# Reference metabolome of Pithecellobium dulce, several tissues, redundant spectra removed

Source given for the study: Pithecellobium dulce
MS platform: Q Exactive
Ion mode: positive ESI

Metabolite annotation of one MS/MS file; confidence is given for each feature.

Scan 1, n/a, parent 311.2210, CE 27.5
275.2003 17 C18H27O2+ loss of 2 H2O
255.1224 28
237.1118 93
209.1169 100 C12H17O3+ loss of C6H14O
153.0545 18 C8H9O3+ loss of C10H22O
111.0443 19 C6H7O2+
105.0701 13 C8H9+
93.0703 14 C7H9+
67.0549 13 C5H7+
57.0706 32 C4H9+
Composition C18H31O4+; not identified further. (p = 0.99)

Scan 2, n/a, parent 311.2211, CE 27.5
293.2105 100 C18H29O3+ loss of H2O
275.2004 38 C18H27O2+ loss of 2 H2O
237.1480 42 C14H21O3+ loss of C4H10O
193.0493 53
149.0231 25
95.0859 20 C7H11+
95.0495 35 C6H7O+
93.0703 24 C7H9+
81.0704 24 C6H9+
69.0705 51 C5H9+
Composition C18H31O4+; not identified further. (p = 1.00)

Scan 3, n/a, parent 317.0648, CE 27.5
317.0649 100 precursor
302.0415 19 C15H10O7+•
285.0387 7 C15H9O6+ loss of CH4O
274.0466 6 C14H10O6+•
273.0387 3 C14H9O6+ loss of C2H4O
257.0440 4 C14H9O5+ loss of C2H4O2
245.0441 3 C13H9O5+ loss of C3H4O2
229.0492 6 C13H9O4+ loss of C3H4O3
228.0412 3 C13H8O4+•
153.0179 15 C7H5O4+ loss of C9H8O3
Composition C16H13O7+; not identified further. (p = 1.00)

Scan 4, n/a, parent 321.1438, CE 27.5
182.0809 89 C9H12NO3+ loss of C7H9NO2
164.0703 100 C9H10NO2+ loss of C7H11NO3
136.0755 55 C8H10NO+ loss of C8H11NO4
122.0601 32 C7H8NO+ loss of C9H13NO4
94.0655 9 C6H8N+
67.0549 8 C5H7+
Composition C16H21N2O5+; not identified further. (p = 0.98)

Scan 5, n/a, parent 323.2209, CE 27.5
305.2111 19 C19H29O3+ loss of H2O
291.1947 100 C18H27O3+ loss of CH4O
147.0438 21 C9H7O2+ loss of C10H24O2
125.0960 20 C8H13O+ loss of C11H18O3
97.1015 18 C7H13+
93.0702 15 C7H9+
81.0704 15 C6H9+
69.0705 18 C5H9+
67.0549 15 C5H7+
55.0550 21 C4H7+
Composition C19H31O4+; not identified further. (p = 1.00)

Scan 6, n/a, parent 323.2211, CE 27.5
291.1950 21 C18H27O3+ loss of CH4O
273.1845 18 C18H25O2+ loss of CH6O2
109.0650 17 C7H9O+
99.0808 100 C6H11O+
95.0495 14 C6H7O+
93.0703 14 C7H9+
81.0704 13 C6H9+
79.0548 11 C6H7+
69.0706 19 C5H9+
67.0549 26 C5H7+
Composition C19H31O4+; not identified further. (p = 1.00)

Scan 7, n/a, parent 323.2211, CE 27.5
291.1950 40 C18H27O3+ loss of CH4O
273.1847 16 C18H25O2+ loss of CH6O2
135.0803 23 C9H11O+ loss of C10H20O3
113.0599 100 C6H9O2+
109.0650 25 C7H9O+
95.0495 38 C6H7O+
85.0653 28 C5H9O+
81.0705 13 C6H9+
67.0549 26 C5H7+
57.0343 29 C3H5O+
Composition C19H31O4+; not identified further. (p = 0.99)

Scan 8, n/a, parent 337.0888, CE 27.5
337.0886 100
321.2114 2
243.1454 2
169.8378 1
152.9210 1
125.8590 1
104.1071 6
No confident match or formula.

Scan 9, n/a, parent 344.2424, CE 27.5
107.0857 89 C8H11+
97.0653 47 C6H9O+
95.0859 95 C7H11+
95.0496 45 C6H7O+
93.0703 72 C7H9+
91.0547 51 C7H7+
81.0704 77 C6H9+
79.0548 100 C6H7+
69.0705 56 C5H9+
67.0549 98 C5H7+
C18H34NO5+; most likely C18H30O5 as [M+NH4]+. No structure assigned. (p = 0.96)

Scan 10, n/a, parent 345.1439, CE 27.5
206.0808 19 C11H12NO3+ loss of C7H9NO2
204.0652 100 C11H10NO3+ loss of C7H11NO2
172.0390 55 C10H6NO2+ loss of C8H15NO3
162.0548 6 C9H8NO2+ loss of C9H13NO3
146.0599 8 C9H8NO+ loss of C9H13NO4
144.0442 13 C9H6NO+
140.0704 41 C7H10NO2+
122.0600 27 C7H8NO+
116.0496 5 C8H6N+
94.0655 14 C6H8N+
Ion C18H21N2O5+; neutral C18H20N2O5, RDBE 10; structure open.

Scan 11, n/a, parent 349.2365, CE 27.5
349.2371 100 precursor
275.2003 67 C18H27O2+ loss of C3H6O2
257.1897 40 C18H25O+ loss of C3H8O3
145.1010 52 C11H13+
107.0858 60 C8H11+
105.0701 58 C8H9+
91.0546 43 C7H7+
81.0704 53 C6H9+
79.0548 55 C6H7+
67.0549 45 C5H7+
Composition C21H33O4+; not identified further. (p = 1.00).
Candidates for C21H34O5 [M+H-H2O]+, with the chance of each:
CCC=CCC1C(=O)C=CC1CCCCCCCC(=O)OCC(O)CO, p=0.38
none of these, p=0.62

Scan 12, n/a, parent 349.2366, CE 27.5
349.2371 72 precursor
275.2000 78 C18H27O2+ loss of C3H6O2
105.0701 89 C8H9+
95.0859 66 C7H11+
93.0703 64 C7H9+
91.0547 67 C7H7+
81.0704 100 C6H9+
79.0548 57 C6H7+
69.0706 69 C5H9+
67.0549 75 C5H7+
Composition C21H33O4+; not identified further. (p = 1.00).
Candidates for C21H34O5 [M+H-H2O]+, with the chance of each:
CCC=CCC1C(=O)C=CC1CCCCCCCC(=O)OCC(O)CO, p=0.38
none of these, p=0.62
